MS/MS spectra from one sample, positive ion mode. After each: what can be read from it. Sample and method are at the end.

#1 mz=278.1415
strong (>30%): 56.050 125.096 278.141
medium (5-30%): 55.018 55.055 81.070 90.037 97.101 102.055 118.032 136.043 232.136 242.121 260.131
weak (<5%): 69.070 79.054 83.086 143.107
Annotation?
Likely formula C12H23NO4S ([M+H]+, ion C12H24NO4S+). (p = 0.99). Eluted at 3.3 min.
Peaks: m/z 55.018 C3H3O+; m/z 55.055 C4H7+; m/z 56.050 C3H6N+; m/z 81.070 C6H9+; m/z 83.086 C6H11+; m/z 90.037 C3H8NS+; m/z 97.101 C7H13+; m/z 102.055 C4H8NO2+; m/z 118.032 C4H8NOS+; m/z 125.096 C8H13O+; m/z 136.043 C4H10NO2S+; m/z 143.107 C8H15O2+; m/z 232.136 C11H22NO2S+ (loss of CH2O2); m/z 242.121 C12H20NO2S+ (loss of 2 H2O); m/z 260.131 C12H22NO3S+ (loss of H2O); m/z 278.141 C12H24NO4S+ (precursor)
Ranked candidates for C12H23NO4S [M+H]+: NC(CCSCCCCCCCC(=O)O)C(=O)O (in silico) (0.09); CCCCCC(CC(=O)O)SCCC(N)C(=O)O (in silico) (0.03); none of these (0.88)

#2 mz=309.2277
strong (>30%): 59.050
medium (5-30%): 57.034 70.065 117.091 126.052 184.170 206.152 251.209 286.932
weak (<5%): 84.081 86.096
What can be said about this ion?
Likely formula C15H32O6 ([M+H]+, ion C15H33O6+). Class: Organooxygen compounds. (p = 0.95). Eluted at 3.4 min.
Peaks: m/z 57.034 C3H5O+; m/z 59.050 C3H7O+; m/z 117.091 C6H13O2+
Ranked candidates for C15H32O6 [M+H]+: PPG (5), CC(O)COC(C)COC(C)COC(C)COC(C)CO (0.28); CC(O)COCC(C)OC(C)COCC(C)OC(C)CO (0.08); CC(O)COC(C)COCC(C)OCC(C)OCC(C)O (0.04); OCCCOCCCOCCCOCCCOCCCO (0.03); none of these (0.57)

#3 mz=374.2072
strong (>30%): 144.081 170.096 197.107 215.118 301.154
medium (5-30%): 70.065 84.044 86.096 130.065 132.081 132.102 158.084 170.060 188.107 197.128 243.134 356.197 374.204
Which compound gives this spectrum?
Likely formula C20H27N3O4 ([M+H]+, ion C20H28N3O4+). Class: Carboxylic acids and derivatives. (p = 0.97). Eluted at 3.4 min.
Peaks: m/z 70.065 C4H8N+; m/z 84.044 C4H6NO+; m/z 86.096 C5H12N+; m/z 130.065 C9H8N+; m/z 132.081 C9H10N+; m/z 132.102 C6H14NO2+; m/z 144.081 C10H10N+; m/z 158.084 C10H10N2+•; m/z 170.060 C11H8NO+; m/z 170.096 C12H12N+; m/z 188.107 C12H14NO+; m/z 197.107 C13H13N2+; m/z 197.128 C10H17N2O2+; m/z 215.118 C13H15N2O+; m/z 243.134 C11H19N2O4+; m/z 301.154 C17H21N2O3+ (loss of C3H7NO); m/z 356.197 C20H26N3O3+ (loss of H2O); m/z 374.204 C20H28N3O4+ (precursor)

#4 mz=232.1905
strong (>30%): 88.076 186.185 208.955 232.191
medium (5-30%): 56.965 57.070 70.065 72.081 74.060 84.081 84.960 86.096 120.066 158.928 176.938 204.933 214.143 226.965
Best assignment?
Likely formula C12H25NO3 ([M+H]+, ion C12H26NO3+). Class: Carboxylic acids and derivatives. (p = 0.95). Eluted at 3.4 min.
Peaks: m/z 57.070 C4H9+; m/z 70.065 C4H8N+; m/z 72.081 C4H10N+; m/z 74.060 C3H8NO+; m/z 84.081 C5H10N+; m/z 86.096 C5H12N+; m/z 88.076 C4H10NO+; m/z 120.066 C4H10NO3+; m/z 186.185 C11H24NO+ (loss of CH2O2); m/z 232.191 C12H26NO3+ (precursor)

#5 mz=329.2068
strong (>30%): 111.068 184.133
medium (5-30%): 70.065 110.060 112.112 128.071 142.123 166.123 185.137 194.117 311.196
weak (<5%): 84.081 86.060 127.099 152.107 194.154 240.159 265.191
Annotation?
Likely formula C16H28N2O5 ([M+H]+, ion C16H29N2O5+). (p = 0.82). Eluted at 3.4 min.
Peaks: m/z 70.065 C4H8N+; m/z 84.081 C5H10N+; m/z 110.060 C6H8NO+; m/z 112.112 C7H14N+; m/z 128.071 C6H10NO2+; m/z 142.123 C8H16NO+; m/z 152.107 C9H14NO+; m/z 166.123 C10H16NO+; m/z 184.133 C10H18NO2+; m/z 194.117 C11H16NO2+; m/z 194.154 C12H20NO+; m/z 311.196 C16H27N2O4+ (loss of H2O)

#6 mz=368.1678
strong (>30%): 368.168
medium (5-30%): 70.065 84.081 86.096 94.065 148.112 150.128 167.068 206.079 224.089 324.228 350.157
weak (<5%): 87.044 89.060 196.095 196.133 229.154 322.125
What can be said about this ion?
Likely formula C16H27NO7 ([M+Na]+, ion C16H27NNaO7+). (p = 0.96). Eluted at 3.5 min.
Peaks: m/z 70.065 C4H8N+; m/z 84.081 C5H10N+; m/z 86.096 C5H12N+; m/z 87.044 C4H7O2+; m/z 89.060 C4H9O2+; m/z 94.065 C6H8N+; m/z 148.112 C10H14N+; m/z 150.128 C10H16N+; m/z 167.068 C7H12NaO3+; m/z 196.095 C8H15NNaO3+; m/z 196.133 C11H18NO2+; m/z 206.079 C9H13NNaO3+; m/z 224.089 C9H15NNaO4+; m/z 322.125 C14H21NNaO6+ (loss of C2H6O); m/z 350.157 C16H25NNaO6+ (loss of H2O); m/z 368.168 C16H27NNaO7+ (precursor)

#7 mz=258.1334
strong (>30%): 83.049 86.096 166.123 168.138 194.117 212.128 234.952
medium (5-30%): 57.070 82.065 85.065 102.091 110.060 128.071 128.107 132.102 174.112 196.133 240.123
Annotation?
Likely formula C12H19NO5 ([M+H]+, ion C12H20NO5+). (p = 0.97). Eluted at 3.5 min.
Peaks: m/z 57.070 C4H9+; m/z 82.065 C5H8N+; m/z 83.049 C5H7O+; m/z 85.065 C5H9O+; m/z 86.096 C5H12N+; m/z 102.091 C5H12NO+; m/z 110.060 C6H8NO+; m/z 128.071 C6H10NO2+; m/z 128.107 C7H14NO+; m/z 132.102 C6H14NO2+; m/z 166.123 C10H16NO+ (loss of C2H4O4); m/z 168.138 C10H18NO+ (loss of C2H2O4); m/z 174.112 C8H16NO3+ (loss of C4H4O2); m/z 194.117 C11H16NO2+ (loss of CH2O2 + H2O); m/z 196.133 C11H18NO2+ (loss of CH2O3); m/z 212.128 C11H18NO3+ (loss of CH2O2); m/z 240.123 C12H18NO4+ (loss of H2O)
Ranked candidates for C12H19NO5 [M+H]+: CC(C)CC(NC(=O)CC=CCC(=O)O)C(=O)O (in silico) (0.09); CC(C(=O)O)=C(C)C(=O)NC(CC(C)C)C(=O)O (0.06); CC(=O)CCC(=O)C(=O)NC(CC(C)C)C(=O)O (in silico) (0.03); none of these (0.82)

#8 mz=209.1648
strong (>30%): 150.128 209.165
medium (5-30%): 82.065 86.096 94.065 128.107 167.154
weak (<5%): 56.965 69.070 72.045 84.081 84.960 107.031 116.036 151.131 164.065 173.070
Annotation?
Likely formula C12H20N2O ([M+H]+, ion C12H21N2O+). (p = 0.93). Eluted at 3.6 min.
Peaks: m/z 69.070 C5H9+; m/z 72.045 C3H6NO+; m/z 82.065 C5H8N+; m/z 84.081 C5H10N+; m/z 86.096 C5H12N+; m/z 94.065 C6H8N+; m/z 128.107 C7H14NO+ (loss of C5H7N); m/z 150.128 C10H16N+ (loss of C2H5NO); m/z 167.154 C10H19N2+ (loss of C2H2O); m/z 209.165 C12H21N2O+ (precursor)

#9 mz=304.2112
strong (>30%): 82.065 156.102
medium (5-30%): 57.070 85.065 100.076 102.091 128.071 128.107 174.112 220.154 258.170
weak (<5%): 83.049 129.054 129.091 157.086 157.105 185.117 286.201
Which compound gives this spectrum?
Likely formula C15H29NO5 ([M+H]+, ion C15H30NO5+). Class: Carboxylic acids and derivatives. (p = 0.90). Eluted at 3.7 min.
Peaks: m/z 57.070 C4H9+; m/z 82.065 C5H8N+; m/z 83.049 C5H7O+; m/z 85.065 C5H9O+; m/z 100.076 C5H10NO+; m/z 102.091 C5H12NO+; m/z 128.071 C6H10NO2+; m/z 128.107 C7H14NO+; m/z 129.091 C7H13O2+; m/z 156.102 C8H14NO2+; m/z 157.086 C8H13O3+; m/z 174.112 C8H16NO3+; m/z 220.154 C10H22NO4+ (loss of C5H8O); m/z 258.170 C13H24NO4+ (loss of C2H6O); m/z 286.201 C15H28NO4+ (loss of H2O)

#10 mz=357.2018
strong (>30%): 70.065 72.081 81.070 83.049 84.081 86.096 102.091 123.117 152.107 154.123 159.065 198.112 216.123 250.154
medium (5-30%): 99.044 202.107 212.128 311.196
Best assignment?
Tentative composition C17H29N2O6+. (p = 0.57). Eluted at 3.7 min.
Peaks: m/z 70.065 C4H8N+; m/z 72.081 C4H10N+; m/z 81.070 C6H9+; m/z 83.049 C5H7O+; m/z 84.081 C5H10N+; m/z 86.096 C5H12N+; m/z 99.044 C5H7O2+; m/z 102.091 C5H12NO+; m/z 123.117 C9H15+; m/z 152.107 C9H14NO+; m/z 154.123 C9H16NO+; m/z 159.065 C7H11O4+; m/z 198.112 C10H16NO3+; m/z 202.107 C9H16NO4+; m/z 212.128 C11H18NO3+; m/z 216.123 C10H18NO4+; m/z 311.196 C16H27N2O4+ (loss of CH2O2)
Ranked candidates for C17H28N2O6 [M+H]+: Cystargolide B, CC(C)C(NC(=O)C(NC(=O)C1OC(=O)C1C(C)C)C(C)C)C(=O)O (0.18); none of these (0.82)

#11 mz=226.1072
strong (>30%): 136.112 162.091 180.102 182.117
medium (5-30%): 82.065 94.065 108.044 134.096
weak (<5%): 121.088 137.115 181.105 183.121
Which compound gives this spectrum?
Likely formula C11H15NO4 ([M+H]+, ion C11H16NO4+). (p = 0.98). Eluted at 3.8 min.
Peaks: m/z 82.065 C5H8N+; m/z 94.065 C6H8N+; m/z 108.044 C6H6NO+; m/z 134.096 C9H12N+ (loss of C2H4O4); m/z 136.112 C9H14N+ (loss of C2H2O4); m/z 162.091 C10H12NO+ (loss of CH2O2 + H2O); m/z 180.102 C10H14NO2+ (loss of CH2O2); m/z 182.117 C10H16NO2+ (loss of CO2)

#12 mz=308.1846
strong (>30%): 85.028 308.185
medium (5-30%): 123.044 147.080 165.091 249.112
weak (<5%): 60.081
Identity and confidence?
Composition C17H26NO4+; not identified further. (p = 1.00). Eluted at 3.8 min.
Peaks: m/z 60.081 C3H10N+; m/z 85.028 C4H5O2+; m/z 123.044 C7H7O2+; m/z 147.080 C10H11O+; m/z 165.091 C10H13O2+; m/z 249.112 C14H17O4+ (loss of C3H9N); m/z 308.185 C17H26NO4+ (precursor)

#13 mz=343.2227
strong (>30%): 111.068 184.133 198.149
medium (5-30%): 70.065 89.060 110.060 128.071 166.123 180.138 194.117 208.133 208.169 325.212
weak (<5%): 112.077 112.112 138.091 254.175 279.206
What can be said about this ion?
Likely formula C17H30N2O5 ([M+H]+, ion C17H31N2O5+). (p = 0.87). Eluted at 3.8 min.
Peaks: m/z 70.065 C4H8N+; m/z 110.060 C6H8NO+; m/z 112.112 C7H14N+; m/z 128.071 C6H10NO2+; m/z 138.091 C8H12NO+; m/z 166.123 C10H16NO+; m/z 180.138 C11H18NO+; m/z 184.133 C10H18NO2+; m/z 194.117 C11H16NO2+; m/z 198.149 C11H20NO2+; m/z 208.133 C12H18NO2+; m/z 208.169 C13H22NO+; m/z 254.175 C14H24NO3+ (loss of C3H7NO2); m/z 279.206 C16H27N2O2+ (loss of CH2O2 + H2O); m/z 325.212 C17H29N2O4+ (loss of H2O)

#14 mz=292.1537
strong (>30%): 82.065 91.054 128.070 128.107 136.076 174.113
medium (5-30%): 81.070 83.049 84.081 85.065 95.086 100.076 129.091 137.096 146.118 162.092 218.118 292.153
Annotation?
Likely formula C16H21NO4 ([M+H]+, ion C16H22NO4+). (p = 0.72). Eluted at 3.9 min.
Peaks: m/z 81.070 C6H9+; m/z 82.065 C5H8N+; m/z 83.049 C5H7O+; m/z 84.081 C5H10N+; m/z 85.065 C5H9O+; m/z 91.054 C7H7+; m/z 95.086 C7H11+; m/z 100.076 C5H10NO+; m/z 128.070 C6H10NO2+; m/z 128.107 C7H14NO+; m/z 129.091 C7H13O2+; m/z 136.076 C8H10NO+; m/z 137.096 C9H13O+; m/z 146.118 C7H16NO2+; m/z 162.092 C10H12NO+; m/z 174.113 C8H16NO3+; m/z 218.118 C13H16NO2+ (loss of C3H6O2); m/z 292.153 C16H22NO4+ (precursor)

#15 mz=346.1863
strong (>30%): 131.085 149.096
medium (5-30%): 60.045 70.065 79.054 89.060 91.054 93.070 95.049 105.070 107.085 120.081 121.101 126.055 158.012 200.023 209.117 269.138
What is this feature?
Likely formula C16H24O7 ([M+NH4]+, ion C16H28NO7+). Class: Carboxylic acids and derivatives. (p = 0.97). Eluted at 4.0 min.
Peaks: m/z 79.054 C6H7+; m/z 89.060 C4H9O2+; m/z 91.054 C7H7+; m/z 93.070 C7H9+; m/z 95.049 C6H7O+; m/z 105.070 C8H9+; m/z 107.085 C8H11+; m/z 121.101 C9H13+; m/z 131.085 C10H11+; m/z 149.096 C10H13O+; m/z 209.117 C12H17O3+; m/z 269.138 C14H21O5+ (loss of C2H7NO2)

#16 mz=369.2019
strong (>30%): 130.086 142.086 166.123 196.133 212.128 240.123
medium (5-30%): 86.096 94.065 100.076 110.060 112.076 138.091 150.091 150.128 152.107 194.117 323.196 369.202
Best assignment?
Likely formula C18H28N2O6 ([M+H]+, ion C18H29N2O6+). (p = 0.79). Eluted at 4.0 min.
Peaks: m/z 86.096 C5H12N+; m/z 94.065 C6H8N+; m/z 100.076 C5H10NO+; m/z 110.060 C6H8NO+; m/z 112.076 C6H10NO+; m/z 130.086 C6H12NO2+; m/z 138.091 C8H12NO+; m/z 142.086 C7H12NO2+; m/z 150.091 C9H12NO+; m/z 150.128 C10H16N+; m/z 152.107 C9H14NO+; m/z 166.123 C10H16NO+; m/z 194.117 C11H16NO2+; m/z 196.133 C11H18NO2+; m/z 212.128 C11H18NO3+; m/z 240.123 C12H18NO4+; m/z 323.196 C17H27N2O4+ (loss of CH2O2); m/z 369.202 C18H29N2O6+ (precursor)
Ranked candidates for C18H28N2O6 [M+H]+: CC(CC(=O)N1C(=O)OCC1C(C)C)CC(=O)N1C(=O)OCC1C(C)C (0.07); CC(C)C(NC(=O)C1OC(=O)C1C(C)C)C(=O)NC(CC1CC1)C(=O)O (0.05); CC(C)C(NC(=O)C1OC(=O)C1C(C)C)C(=O)NC(C(=O)O)C1CCC1 (0.04); none of these (0.84)

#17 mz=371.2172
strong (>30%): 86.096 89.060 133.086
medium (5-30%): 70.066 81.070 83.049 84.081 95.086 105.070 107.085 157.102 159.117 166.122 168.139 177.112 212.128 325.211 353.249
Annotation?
Tentative composition C18H31N2O6+. (p = 0.57). Eluted at 4.1 min.
Peaks: m/z 70.066 C4H8N+; m/z 81.070 C6H9+; m/z 83.049 C5H7O+; m/z 84.081 C5H10N+; m/z 86.096 C5H12N+; m/z 89.060 C4H9O2+; m/z 95.086 C7H11+; m/z 105.070 C8H9+; m/z 107.085 C8H11+; m/z 157.102 C12H13+; m/z 159.117 C12H15+; m/z 166.122 C10H16NO+; m/z 168.139 C10H18NO+; m/z 177.112 C8H17O4+; m/z 212.128 C11H18NO3+; m/z 325.211 C17H29N2O4+ (loss of CH2O2)

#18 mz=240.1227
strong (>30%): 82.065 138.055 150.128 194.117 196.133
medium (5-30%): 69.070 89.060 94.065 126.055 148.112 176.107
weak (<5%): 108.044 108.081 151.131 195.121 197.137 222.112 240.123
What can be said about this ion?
Likely formula C12H17NO4 ([M+H]+, ion C12H18NO4+). (p = 0.86). Eluted at 4.2 min.
Peaks: m/z 69.070 C5H9+; m/z 82.065 C5H8N+; m/z 89.060 C4H9O2+; m/z 94.065 C6H8N+; m/z 108.044 C6H6NO+; m/z 126.055 C6H8NO2+; m/z 138.055 C7H8NO2+; m/z 148.112 C10H14N+ (loss of C2H4O4); m/z 150.128 C10H16N+ (loss of C2H2O4); m/z 176.107 C11H14NO+ (loss of CH2O2 + H2O); m/z 194.117 C11H16NO2+ (loss of CH2O2); m/z 196.133 C11H18NO2+ (loss of CO2); m/z 240.123 C12H18NO4+ (precursor)

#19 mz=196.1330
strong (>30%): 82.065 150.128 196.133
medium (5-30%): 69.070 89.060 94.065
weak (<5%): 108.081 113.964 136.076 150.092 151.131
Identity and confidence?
Composition C11H18NO2+; not identified further. (p = 0.99). Eluted at 4.2 min.
Peaks: m/z 69.070 C5H9+; m/z 82.065 C5H8N+; m/z 94.065 C6H8N+; m/z 150.128 C10H16N+ (loss of CH2O2); m/z 196.133 C11H18NO2+ (precursor)

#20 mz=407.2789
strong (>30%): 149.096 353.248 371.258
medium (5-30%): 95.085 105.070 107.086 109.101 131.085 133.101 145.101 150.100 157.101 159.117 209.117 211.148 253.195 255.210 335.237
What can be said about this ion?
Likely formula C24H38O5 ([M+H]+, ion C24H39O5+). Class: Steroids and steroid derivatives. (p = 0.98). Eluted at 4.2 min.
Peaks: m/z 95.085 C7H11+; m/z 105.070 C8H9+; m/z 107.086 C8H11+; m/z 109.101 C8H13+; m/z 131.085 C10H11+; m/z 145.101 C11H13+; m/z 149.096 C10H13O+; m/z 157.101 C12H13+; m/z 159.117 C12H15+; m/z 209.117 C12H17O3+; m/z 211.148 C16H19+; m/z 255.210 C19H27+; m/z 335.237 C24H31O+ (loss of H8O4); m/z 353.248 C24H33O2+ (loss of 3 H2O); m/z 371.258 C24H35O3+ (loss of 2 H2O)
Ranked candidates for C24H38O5 [M+H]+: 3-alpha-7-beta-12-keto, CC(CCC(=O)O)C1CCC2C3C(O)CC4CC(O)CCC4(C)C3CC(=O)C12C (0.08); 3alpha,12beta-Dihydroxy-11-oxo-5beta-cholan-24-oic Acid, CC(CCC(=O)O)C1CCC2C3CCC4CC(O)CCC4(C)C3C(=O)C(O)C12C (0.06); CC(CCC(=O)O)C1CC(=O)C2C3CCC4CC(O)CCC4(C)C3CC(O)C12C (0.03); none of these (0.83)

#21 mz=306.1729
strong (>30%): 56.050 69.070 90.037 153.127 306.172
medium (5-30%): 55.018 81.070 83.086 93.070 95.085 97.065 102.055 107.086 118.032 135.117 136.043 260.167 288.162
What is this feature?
Likely formula C14H27NO4S ([M+H]+, ion C14H28NO4S+). Class: Carboxylic acids and derivatives. (p = 0.97). Eluted at 4.2 min.
Peaks: m/z 55.018 C3H3O+; m/z 56.050 C3H6N+; m/z 69.070 C5H9+; m/z 81.070 C6H9+; m/z 83.086 C6H11+; m/z 90.037 C3H8NS+; m/z 93.070 C7H9+; m/z 95.085 C7H11+; m/z 97.065 C6H9O+; m/z 102.055 C4H8NO2+; m/z 107.086 C8H11+; m/z 118.032 C4H8NOS+; m/z 135.117 C10H15+; m/z 136.043 C4H10NO2S+; m/z 153.127 C10H17O+; m/z 260.167 C13H26NO2S+ (loss of CH2O2); m/z 288.162 C14H26NO3S+ (loss of H2O); m/z 306.172 C14H28NO4S+ (precursor)

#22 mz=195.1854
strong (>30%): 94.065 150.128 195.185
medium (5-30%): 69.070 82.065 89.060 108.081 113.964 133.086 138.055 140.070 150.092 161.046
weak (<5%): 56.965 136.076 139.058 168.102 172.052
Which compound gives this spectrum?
Composition C12H23N2+; not identified further. (p = 0.91). Eluted at 4.2 min.
Peaks: m/z 69.070 C5H9+; m/z 82.065 C5H8N+; m/z 94.065 C6H8N+; m/z 108.081 C7H10N+ (loss of C5H13N); m/z 150.128 C10H16N+ (loss of C2H7N); m/z 195.185 C12H23N2+ (precursor)

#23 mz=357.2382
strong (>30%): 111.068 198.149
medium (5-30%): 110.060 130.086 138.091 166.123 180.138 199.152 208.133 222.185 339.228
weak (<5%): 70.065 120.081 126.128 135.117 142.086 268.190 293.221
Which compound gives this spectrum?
Likely formula C18H32N2O5 ([M+H]+, ion C18H33N2O5+). (p = 0.87). Eluted at 4.2 min.
Peaks: m/z 110.060 C6H8NO+; m/z 130.086 C6H12NO2+; m/z 135.117 C10H15+; m/z 138.091 C8H12NO+; m/z 142.086 C7H12NO2+; m/z 166.123 C10H16NO+; m/z 180.138 C11H18NO+; m/z 198.149 C11H20NO2+; m/z 208.133 C12H18NO2+; m/z 222.185 C14H24NO+; m/z 339.228 C18H31N2O4+ (loss of H2O)

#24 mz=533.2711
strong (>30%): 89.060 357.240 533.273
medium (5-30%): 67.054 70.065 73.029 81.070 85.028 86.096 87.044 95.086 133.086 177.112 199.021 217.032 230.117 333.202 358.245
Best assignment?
Likely formula C27H42O9 ([M+Na]+, ion C27H42NaO9+). (p = 0.95). Eluted at 4.3 min.
Peaks: m/z 67.054 C5H7+; m/z 73.029 C3H5O2+; m/z 81.070 C6H9+; m/z 85.028 C4H5O2+; m/z 87.044 C4H7O2+; m/z 89.060 C4H9O2+; m/z 95.086 C7H11+; m/z 177.112 C8H17O4+; m/z 199.021 C6H8NaO6+; m/z 217.032 C6H10NaO7+; m/z 333.202 C18H30NaO4+; m/z 357.240 C21H34NaO3+; m/z 533.273 C27H42NaO9+ (precursor)

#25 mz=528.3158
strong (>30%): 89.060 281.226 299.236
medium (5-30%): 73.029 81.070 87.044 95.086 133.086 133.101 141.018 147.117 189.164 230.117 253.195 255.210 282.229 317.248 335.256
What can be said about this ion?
Likely formula C27H42O9 ([M+NH4]+, ion C27H46NO9+). (p = 0.97). Eluted at 4.3 min.
Peaks: m/z 73.029 C3H5O2+; m/z 81.070 C6H9+; m/z 87.044 C4H7O2+; m/z 89.060 C4H9O2+; m/z 95.086 C7H11+; m/z 141.018 C6H5O4+; m/z 147.117 C11H15+; m/z 189.164 C14H21+; m/z 230.117 C14H16NO2+; m/z 253.195 C19H25+; m/z 255.210 C19H27+; m/z 281.226 C21H29+; m/z 299.236 C21H31O+; m/z 317.248 C21H33O2+; m/z 335.256 C21H35O3+

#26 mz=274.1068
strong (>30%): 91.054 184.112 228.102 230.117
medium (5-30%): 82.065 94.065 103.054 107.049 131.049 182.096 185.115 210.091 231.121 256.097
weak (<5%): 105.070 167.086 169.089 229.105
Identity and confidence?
Likely formula C15H15NO4 ([M+H]+, ion C15H16NO4+). Class: Phenylpropanoic acids. (p = 1.00). Eluted at 4.3 min.
Peaks: m/z 82.065 C5H8N+; m/z 91.054 C7H7+; m/z 94.065 C6H8N+; m/z 103.054 C8H7+; m/z 107.049 C7H7O+; m/z 131.049 C9H7O+; m/z 182.096 C13H12N+ (loss of C2H4O4); m/z 184.112 C13H14N+ (loss of C2H2O4); m/z 210.091 C14H12NO+ (loss of CH2O2 + H2O); m/z 228.102 C14H14NO2+ (loss of CH2O2); m/z 230.117 C14H16NO2+ (loss of CO2); m/z 256.097 C15H14NO3+ (loss of H2O)
Ranked candidates for C15H15NO4 [M+H]+: Cc1ccc(C(=O)O)n1C(Cc1ccccc1)C(=O)O (in silico) (0.09); 3,4-dimethyl-4-phenyl-1H-pyridine-2,6-dicarboxylic acid, CC1=C(C(=O)O)NC(C(=O)O)=CC1(C)c1ccccc1 (0.03); CC1=C(C(=O)O)C(c2ccccc2)C(C)C(C(=O)O)=N1 (0.03); none of these (0.85)

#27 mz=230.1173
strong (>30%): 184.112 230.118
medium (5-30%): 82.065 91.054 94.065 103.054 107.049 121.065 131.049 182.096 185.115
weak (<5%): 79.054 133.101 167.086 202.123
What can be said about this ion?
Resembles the [M+H]+ spectrum of 3-phenyl-2-pyrrolylpropanoic acid (O=C(O)C(Cc1ccccc1)n1cccc1, m/z 216.1019); the precursor differs by +CH2. 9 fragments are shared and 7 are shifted. So [M+H]+ of C14H15NO2. Reads as one more CH2 (methylated form or homolog). The formula is firmer than the structure. May be an in-source fragment of scan 26. Eluted at 4.3 min.
Peaks: m/z 79.054 C6H7+; m/z 82.065 C5H8N+; m/z 91.054 C7H7+; m/z 94.065 C6H8N+; m/z 103.054 C8H7+; m/z 107.049 C7H7O+; m/z 121.065 C8H9O+; m/z 131.049 C9H7O+ (loss of C5H9NO); m/z 167.086 C13H11+ (loss of CH5NO2); m/z 182.096 C13H12N+ (loss of CH4O2); m/z 184.112 C13H14N+ (loss of CH2O2); m/z 202.123 C13H16NO+ (loss of CO); m/z 230.118 C14H16NO2+ (precursor)

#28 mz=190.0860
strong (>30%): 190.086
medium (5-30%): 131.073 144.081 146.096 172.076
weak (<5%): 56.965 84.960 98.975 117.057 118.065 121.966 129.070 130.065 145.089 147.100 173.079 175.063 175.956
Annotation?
Likely formula C11H11NO2 ([M+H]+, ion C11H12NO2+). (p = 0.95). Eluted at 4.5 min.
Peaks: m/z 118.065 C8H8N+ (loss of C3H4O2); m/z 129.070 C10H9+ (loss of CH3NO2); m/z 130.065 C9H8N+ (loss of C2H4O2); m/z 131.073 C9H9N+•; m/z 144.081 C10H10N+ (loss of CH2O2); m/z 145.089 C10H11N+•; m/z 146.096 C10H12N+ (loss of CO2); m/z 172.076 C11H10NO+ (loss of H2O); m/z 190.086 C11H12NO2+ (precursor)

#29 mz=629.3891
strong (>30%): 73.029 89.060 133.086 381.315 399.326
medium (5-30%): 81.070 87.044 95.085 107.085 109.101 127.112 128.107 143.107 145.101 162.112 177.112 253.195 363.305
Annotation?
Likely formula C33H56O11 ([M+H]+, ion C33H57O11+). (p = 0.97). Eluted at 4.5 min.
Peaks: m/z 73.029 C3H5O2+; m/z 81.070 C6H9+; m/z 87.044 C4H7O2+; m/z 89.060 C4H9O2+; m/z 95.085 C7H11+; m/z 107.085 C8H11+; m/z 109.101 C8H13+; m/z 127.112 C8H15O+; m/z 143.107 C8H15O2+; m/z 145.101 C11H13+; m/z 177.112 C8H17O4+; m/z 253.195 C19H25+; m/z 399.326 C27H43O2+

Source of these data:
Species: Homo sapiens
Mass spectrometer: Q Exactive
Study design: Untargeted metabolomics of stool from healthy participants, part of a study of eating behavior development.
Method: C18 RP-UHPLC, Q Exactive, positive mode
Clinical group: healthy
Extract: ethanol-water (9:1)
Material: stool
Data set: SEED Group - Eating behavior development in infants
Tags: Metabolomics
